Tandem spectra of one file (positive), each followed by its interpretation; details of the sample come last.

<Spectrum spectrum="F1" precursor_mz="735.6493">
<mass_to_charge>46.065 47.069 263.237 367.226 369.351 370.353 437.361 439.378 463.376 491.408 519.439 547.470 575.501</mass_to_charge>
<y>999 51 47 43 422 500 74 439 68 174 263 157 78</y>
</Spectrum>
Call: Unknown.

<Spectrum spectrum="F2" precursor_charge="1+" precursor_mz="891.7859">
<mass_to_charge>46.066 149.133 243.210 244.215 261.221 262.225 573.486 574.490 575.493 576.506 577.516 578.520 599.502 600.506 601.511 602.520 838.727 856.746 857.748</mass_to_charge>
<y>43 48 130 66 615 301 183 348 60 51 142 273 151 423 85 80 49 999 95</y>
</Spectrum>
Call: Unknown.

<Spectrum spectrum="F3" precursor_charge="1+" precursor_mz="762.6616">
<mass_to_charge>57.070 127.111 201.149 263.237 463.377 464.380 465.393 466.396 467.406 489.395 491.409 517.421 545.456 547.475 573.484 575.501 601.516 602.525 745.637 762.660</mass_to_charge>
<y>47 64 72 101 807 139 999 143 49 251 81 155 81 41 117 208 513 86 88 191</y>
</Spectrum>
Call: Level 3: TG 44:3 | C47H84O6 | [M+NH4]+.
Annotated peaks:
- 762.660 = C47H88NO6+ (precursor)
- 545.456 = C35H61O4+
- 491.409 = C31H55O4+
- 465.393 = C29H53O4+
- 463.377 = C29H51O4+
- 263.237 = C18H31O+
- 201.149 = C11H21O3+
- 127.111 = C8H15O+
- 57.070 = C4H9+

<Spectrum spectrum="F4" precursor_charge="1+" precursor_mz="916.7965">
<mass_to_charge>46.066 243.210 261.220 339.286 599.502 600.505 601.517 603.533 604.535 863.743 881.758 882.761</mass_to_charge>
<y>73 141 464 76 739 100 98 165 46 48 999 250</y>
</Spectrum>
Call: The ion is C57H106NO7+. Likely class: Glycerolipids.
Annotated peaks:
- 881.758 = C57H101O6+ (H2O + NH3 lost)
- 603.533 = C39H71O4+
- 601.517 = C39H69O4+
- 599.502 = C39H67O4+
- 261.220 = C18H29O+
- 243.210 = C18H27+

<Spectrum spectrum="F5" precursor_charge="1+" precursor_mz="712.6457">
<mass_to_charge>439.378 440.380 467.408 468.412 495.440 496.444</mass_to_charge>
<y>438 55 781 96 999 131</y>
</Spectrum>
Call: triacylglycerol; TG 40:0; C43H82O6; [M+NH4]+.
Annotated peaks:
- 495.440 = C31H59O4+
- 467.408 = C29H55O4+
- 439.378 = C27H51O4+

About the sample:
Species: Homo sapiens
Mass spectrometer: 6545 Q-TOF LC/MS
Dose: 15 uL injection
Title: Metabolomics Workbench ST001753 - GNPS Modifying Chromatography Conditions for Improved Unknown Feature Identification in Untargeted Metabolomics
